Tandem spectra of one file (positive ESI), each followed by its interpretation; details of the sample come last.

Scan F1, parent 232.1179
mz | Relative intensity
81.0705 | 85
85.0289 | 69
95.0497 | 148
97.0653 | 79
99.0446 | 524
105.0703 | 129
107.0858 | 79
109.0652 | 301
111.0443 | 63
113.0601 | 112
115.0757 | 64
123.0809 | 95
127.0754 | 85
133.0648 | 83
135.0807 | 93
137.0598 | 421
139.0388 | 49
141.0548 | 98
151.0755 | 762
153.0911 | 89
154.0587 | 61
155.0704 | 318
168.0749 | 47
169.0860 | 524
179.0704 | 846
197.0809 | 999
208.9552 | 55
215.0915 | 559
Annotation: Peaks explained: 215.0915 C10H15O5+, 197.0809 C10H13O4+, 179.0704 C10H11O3+, 169.0860 C9H13O3+, 151.0755 C9H11O2+, 99.0446 C5H7O2+. Likely formula C10H14O5 ([M+NH4]+, ion C10H18NO5+). Retention 67 s.

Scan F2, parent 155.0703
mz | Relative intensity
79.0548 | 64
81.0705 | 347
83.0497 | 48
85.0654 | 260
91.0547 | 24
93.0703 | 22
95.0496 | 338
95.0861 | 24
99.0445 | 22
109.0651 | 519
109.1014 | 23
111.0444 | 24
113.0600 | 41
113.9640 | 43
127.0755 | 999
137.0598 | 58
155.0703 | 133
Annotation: Composition C8H11O3+; not identified further. Retention 68 s.

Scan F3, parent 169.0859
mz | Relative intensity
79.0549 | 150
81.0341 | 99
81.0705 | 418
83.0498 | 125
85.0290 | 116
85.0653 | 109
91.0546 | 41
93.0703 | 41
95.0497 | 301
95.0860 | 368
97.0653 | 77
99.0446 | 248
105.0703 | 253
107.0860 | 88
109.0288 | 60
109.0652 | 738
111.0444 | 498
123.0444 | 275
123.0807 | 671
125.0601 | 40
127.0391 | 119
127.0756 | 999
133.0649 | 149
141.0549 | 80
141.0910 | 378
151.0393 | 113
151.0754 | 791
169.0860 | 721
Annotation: Peaks explained: 151.0754 C9H11O2+, 127.0756 C7H11O2+, 111.0444 C6H7O2+, 109.0652 C7H9O+. Composition C9H13O3+; not identified further. Retention 68 s.

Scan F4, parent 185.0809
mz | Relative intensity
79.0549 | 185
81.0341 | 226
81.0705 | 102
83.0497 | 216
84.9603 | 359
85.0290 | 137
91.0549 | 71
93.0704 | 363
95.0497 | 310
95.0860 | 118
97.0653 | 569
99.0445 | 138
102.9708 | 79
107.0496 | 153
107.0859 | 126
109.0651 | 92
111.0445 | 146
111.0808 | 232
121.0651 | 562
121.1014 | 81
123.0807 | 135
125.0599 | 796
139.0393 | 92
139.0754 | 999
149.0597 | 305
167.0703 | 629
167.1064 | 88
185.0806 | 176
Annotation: Level 3: related to the [M+H]+ ion of Hydroxyphenyllactic acid, O=C(O)C(O)Cc1ccc(O)cc1, with +H2 (+2.0157 Da). Formula C9H12O4, [M+H]+. Treat the relationship as a lead only. Retention 68 s.

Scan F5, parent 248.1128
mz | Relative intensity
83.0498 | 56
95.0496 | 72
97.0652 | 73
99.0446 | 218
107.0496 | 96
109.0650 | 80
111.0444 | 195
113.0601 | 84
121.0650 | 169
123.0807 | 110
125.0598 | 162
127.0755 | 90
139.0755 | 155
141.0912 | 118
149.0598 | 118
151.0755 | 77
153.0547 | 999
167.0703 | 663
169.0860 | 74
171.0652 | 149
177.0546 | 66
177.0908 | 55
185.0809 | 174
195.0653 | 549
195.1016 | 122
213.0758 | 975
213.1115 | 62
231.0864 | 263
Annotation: Fragment formulas: 231.0864 C10H15O6+, 213.0758 C10H13O5+, 195.0653 C10H11O4+, 167.0703 C9H11O3+, 153.0547 C8H9O3+, 99.0446 C5H7O2+. Likely formula C10H14O6 ([M+NH4]+, ion C10H18NO6+). Retention 69 s.

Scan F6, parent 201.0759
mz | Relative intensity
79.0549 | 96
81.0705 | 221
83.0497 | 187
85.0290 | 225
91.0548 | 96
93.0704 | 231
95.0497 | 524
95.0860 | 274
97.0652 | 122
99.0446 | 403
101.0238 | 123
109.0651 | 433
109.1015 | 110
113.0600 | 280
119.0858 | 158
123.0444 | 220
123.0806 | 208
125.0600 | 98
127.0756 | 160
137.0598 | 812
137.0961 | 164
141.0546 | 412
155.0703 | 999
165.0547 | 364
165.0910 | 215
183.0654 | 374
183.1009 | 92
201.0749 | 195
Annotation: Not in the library, but it fragments like Hydroxyphenyllactic acid (O=C(O)C(O)Cc1ccc(O)cc1) offset by +18.0106 = +H2O. Ion formula C9H13O5+. Likely change: water added: a hydrated form, or a less dehydrated ion of the same compound. The scaffold is a hypothesis. Retention 70 s.

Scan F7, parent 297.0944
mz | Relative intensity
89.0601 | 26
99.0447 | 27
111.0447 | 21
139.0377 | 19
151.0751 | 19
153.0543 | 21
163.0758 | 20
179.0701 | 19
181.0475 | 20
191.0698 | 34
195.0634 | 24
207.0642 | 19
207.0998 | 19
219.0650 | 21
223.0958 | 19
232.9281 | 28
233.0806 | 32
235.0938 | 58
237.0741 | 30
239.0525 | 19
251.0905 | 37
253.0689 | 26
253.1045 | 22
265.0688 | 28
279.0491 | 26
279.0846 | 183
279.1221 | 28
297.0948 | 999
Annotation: Likely formula C12H18O7 ([M+Na]+, ion C12H18NaO7+). Retention 71 s.

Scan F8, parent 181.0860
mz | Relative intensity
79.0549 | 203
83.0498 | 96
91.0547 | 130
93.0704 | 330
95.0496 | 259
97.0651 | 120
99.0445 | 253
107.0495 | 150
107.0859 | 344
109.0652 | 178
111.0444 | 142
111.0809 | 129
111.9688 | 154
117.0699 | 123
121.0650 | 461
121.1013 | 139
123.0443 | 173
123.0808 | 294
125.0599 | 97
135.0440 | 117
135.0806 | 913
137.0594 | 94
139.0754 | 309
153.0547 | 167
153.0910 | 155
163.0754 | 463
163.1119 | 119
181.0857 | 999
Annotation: Main product ions: 163.0754 C10H11O2+, 139.0754 C8H11O2+, 121.0650 C8H9O+, 107.0859 C8H11+, 95.0496 C6H7O+, 93.0704 C7H9+. Composition C10H13O3+; not identified further. Retention 73 s.

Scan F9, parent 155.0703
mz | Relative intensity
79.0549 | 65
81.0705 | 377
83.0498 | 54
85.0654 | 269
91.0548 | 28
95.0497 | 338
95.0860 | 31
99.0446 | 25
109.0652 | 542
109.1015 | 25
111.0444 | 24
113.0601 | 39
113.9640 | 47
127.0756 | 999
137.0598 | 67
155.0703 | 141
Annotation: Composition C8H11O3+; not identified further. Retention 74 s.

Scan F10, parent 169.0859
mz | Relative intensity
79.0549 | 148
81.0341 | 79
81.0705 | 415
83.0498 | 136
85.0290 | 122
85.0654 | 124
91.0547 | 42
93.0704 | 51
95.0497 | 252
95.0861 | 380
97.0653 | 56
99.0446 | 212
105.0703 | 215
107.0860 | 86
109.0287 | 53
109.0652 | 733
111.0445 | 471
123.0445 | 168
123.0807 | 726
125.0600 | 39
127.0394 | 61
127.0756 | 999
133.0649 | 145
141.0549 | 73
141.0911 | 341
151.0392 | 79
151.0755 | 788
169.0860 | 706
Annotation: Composition C9H13O3+; not identified further. Retention 74 s.

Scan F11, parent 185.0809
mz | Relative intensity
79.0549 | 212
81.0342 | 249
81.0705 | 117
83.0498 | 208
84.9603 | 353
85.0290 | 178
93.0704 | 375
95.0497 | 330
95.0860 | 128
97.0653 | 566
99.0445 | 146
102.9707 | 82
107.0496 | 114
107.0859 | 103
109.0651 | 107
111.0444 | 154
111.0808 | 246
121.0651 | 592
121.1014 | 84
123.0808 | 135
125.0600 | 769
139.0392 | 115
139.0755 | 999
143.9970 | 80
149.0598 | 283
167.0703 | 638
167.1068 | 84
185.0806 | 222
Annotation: Main product ions: 167.0703 C9H11O3+, 139.0755 C8H11O2+, 125.0600 C7H9O2+, 121.0651 C8H9O+, 97.0653 C6H9O+, 93.0704 C7H9+. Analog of Hydroxyphenyllactic acid (O=C(O)C(O)Cc1ccc(O)cc1); mass difference +2.0157, +H2. Likely C9H12O4, observed as [M+H]+. The scaffold is a hypothesis. Retention 74 s.

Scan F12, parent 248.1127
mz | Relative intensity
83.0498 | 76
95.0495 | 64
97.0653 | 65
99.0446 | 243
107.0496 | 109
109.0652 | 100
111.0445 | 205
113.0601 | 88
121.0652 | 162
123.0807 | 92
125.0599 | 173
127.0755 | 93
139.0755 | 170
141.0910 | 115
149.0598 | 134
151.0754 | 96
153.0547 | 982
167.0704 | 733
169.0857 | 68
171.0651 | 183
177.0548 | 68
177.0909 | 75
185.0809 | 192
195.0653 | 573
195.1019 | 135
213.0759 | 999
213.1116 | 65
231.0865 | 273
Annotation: Likely formula C10H14O6 ([M+NH4]+, ion C10H18NO6+). Retention 75 s.

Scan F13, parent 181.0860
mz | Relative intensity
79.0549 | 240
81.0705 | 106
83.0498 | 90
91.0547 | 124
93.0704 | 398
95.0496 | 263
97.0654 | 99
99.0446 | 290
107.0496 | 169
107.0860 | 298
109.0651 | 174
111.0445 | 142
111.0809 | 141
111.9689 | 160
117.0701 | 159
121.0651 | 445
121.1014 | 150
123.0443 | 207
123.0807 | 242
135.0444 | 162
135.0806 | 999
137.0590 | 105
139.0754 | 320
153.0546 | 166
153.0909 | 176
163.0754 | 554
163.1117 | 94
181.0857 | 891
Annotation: Fragment formulas: 163.0754 C10H11O2+, 139.0754 C8H11O2+, 121.0651 C8H9O+, 107.0860 C8H11+, 99.0446 C5H7O2+, 93.0704 C7H9+. Composition C10H13O3+; not identified further. Retention 79 s.

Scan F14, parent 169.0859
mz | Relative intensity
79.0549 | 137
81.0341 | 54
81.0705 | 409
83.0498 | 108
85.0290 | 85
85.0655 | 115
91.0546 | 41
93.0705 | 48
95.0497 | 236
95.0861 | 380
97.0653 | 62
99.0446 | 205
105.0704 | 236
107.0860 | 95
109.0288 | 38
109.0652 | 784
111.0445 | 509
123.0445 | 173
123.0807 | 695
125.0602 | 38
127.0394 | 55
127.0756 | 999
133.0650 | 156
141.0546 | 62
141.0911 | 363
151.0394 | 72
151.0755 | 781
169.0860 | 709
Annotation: Main product ions: 151.0755 C9H11O2+, 127.0756 C7H11O2+, 111.0445 C6H7O2+, 109.0652 C7H9O+, 95.0861 C7H11+, 81.0705 C6H9+. Composition C9H13O3+; not identified further. Retention 80 s.

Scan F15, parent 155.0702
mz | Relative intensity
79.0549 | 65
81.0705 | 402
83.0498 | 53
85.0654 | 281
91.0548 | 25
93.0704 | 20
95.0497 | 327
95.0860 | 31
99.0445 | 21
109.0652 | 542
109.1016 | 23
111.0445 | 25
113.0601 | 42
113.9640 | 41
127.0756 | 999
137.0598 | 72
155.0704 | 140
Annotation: Composition C8H11O3+; not identified further. Retention 80 s.

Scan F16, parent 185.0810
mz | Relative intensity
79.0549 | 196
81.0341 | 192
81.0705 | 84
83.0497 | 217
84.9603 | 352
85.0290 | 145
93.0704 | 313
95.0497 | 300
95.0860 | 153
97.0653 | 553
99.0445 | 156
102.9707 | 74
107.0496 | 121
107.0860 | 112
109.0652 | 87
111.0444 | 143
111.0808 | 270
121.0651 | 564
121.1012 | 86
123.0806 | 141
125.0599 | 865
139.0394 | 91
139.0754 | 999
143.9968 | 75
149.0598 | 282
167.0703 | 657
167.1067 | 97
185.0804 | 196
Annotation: Main product ions: 139.0754 C8H11O2+, 125.0599 C7H9O2+. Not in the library, but it fragments like Hydroxyphenyllactic acid (O=C(O)C(O)Cc1ccc(O)cc1) offset by +2.0157 = +H2. That gives C9H12O4 ([M+H]+). The formula is firmer than the structure. Retention 80 s.

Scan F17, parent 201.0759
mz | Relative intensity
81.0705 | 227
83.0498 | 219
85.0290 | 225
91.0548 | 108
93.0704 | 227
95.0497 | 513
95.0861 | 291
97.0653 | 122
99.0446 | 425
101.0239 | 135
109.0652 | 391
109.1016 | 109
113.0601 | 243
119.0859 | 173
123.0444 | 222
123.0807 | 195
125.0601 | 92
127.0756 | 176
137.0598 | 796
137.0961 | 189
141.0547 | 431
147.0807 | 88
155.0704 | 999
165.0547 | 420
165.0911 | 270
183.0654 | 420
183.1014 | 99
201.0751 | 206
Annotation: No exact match. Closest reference: Hydroxyphenyllactic acid, O=C(O)C(O)Cc1ccc(O)cc1 ([M+H]+ 183.0652), shifted by +18.0106 (+H2O). Ion formula C9H13O5+. Probably water added: a hydrated form, or a less dehydrated ion of the same compound; the site is not known. Treat the relationship as a lead only. Retention 81 s.

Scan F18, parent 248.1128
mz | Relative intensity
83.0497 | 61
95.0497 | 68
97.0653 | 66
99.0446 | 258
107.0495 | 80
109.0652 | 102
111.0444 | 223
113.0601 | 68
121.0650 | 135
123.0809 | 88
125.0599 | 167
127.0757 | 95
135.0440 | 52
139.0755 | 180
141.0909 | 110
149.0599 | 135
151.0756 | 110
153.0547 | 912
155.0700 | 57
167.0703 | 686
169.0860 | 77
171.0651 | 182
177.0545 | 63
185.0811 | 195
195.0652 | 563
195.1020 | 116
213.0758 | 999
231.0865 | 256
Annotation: Likely formula C10H14O6 ([M+NH4]+, ion C10H18NO6+). Retention 81 s.

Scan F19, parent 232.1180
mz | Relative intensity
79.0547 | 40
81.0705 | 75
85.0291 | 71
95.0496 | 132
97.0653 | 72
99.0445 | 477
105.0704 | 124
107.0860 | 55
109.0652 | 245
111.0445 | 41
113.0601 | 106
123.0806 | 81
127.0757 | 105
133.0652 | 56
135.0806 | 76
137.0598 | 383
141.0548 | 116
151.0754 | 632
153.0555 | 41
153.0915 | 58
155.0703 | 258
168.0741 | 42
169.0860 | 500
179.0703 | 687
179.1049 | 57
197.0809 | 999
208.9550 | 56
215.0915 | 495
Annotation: Likely formula C10H14O5 ([M+NH4]+, ion C10H18NO5+). Retention 82 s.

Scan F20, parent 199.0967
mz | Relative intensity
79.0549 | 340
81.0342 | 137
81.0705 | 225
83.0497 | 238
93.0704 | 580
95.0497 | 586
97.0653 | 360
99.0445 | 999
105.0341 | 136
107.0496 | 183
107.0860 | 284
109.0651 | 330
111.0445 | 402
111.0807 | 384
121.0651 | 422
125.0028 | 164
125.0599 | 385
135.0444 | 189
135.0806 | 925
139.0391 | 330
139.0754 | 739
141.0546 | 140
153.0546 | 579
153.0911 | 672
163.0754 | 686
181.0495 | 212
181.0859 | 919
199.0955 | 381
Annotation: Fragment formulas: 181.0859 C10H13O3+, 163.0754 C10H11O2+, 139.0754 C8H11O2+, 99.0445 C5H7O2+. Likely formula C10H14O4 ([M+H]+, ion C10H15O4+). Retention 82 s.

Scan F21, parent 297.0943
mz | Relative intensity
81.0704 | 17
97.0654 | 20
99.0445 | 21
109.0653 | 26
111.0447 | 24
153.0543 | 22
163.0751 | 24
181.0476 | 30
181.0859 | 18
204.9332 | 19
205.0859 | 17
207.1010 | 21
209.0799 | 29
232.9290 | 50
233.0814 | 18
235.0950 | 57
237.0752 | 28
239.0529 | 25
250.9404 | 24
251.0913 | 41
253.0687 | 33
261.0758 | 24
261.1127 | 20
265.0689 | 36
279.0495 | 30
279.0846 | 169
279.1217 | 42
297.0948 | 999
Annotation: Fragment formulas: 279.0846 C12H16NaO6+, 265.0689 C11H14NaO6+, 235.0950 C11H16NaO4+. Likely formula C12H18O7 ([M+Na]+, ion C12H18NaO7+). Retention 83 s.

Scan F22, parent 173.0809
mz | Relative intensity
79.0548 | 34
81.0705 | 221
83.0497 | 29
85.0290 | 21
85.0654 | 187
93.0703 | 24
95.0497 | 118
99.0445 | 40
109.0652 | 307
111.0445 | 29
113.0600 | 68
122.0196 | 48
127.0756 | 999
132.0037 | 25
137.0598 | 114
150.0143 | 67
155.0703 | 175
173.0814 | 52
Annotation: Likely formula C8H12O4 ([M+H]+, ion C8H13O4+). Retention 84 s.

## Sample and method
Source given for the study: Lingulodinium
Mass spectrometer: Q Exactive
Run details: setting: coastal pier, red tide bloom; method: positive mode; material: sea spray aerosol (PPL extracted)
Study: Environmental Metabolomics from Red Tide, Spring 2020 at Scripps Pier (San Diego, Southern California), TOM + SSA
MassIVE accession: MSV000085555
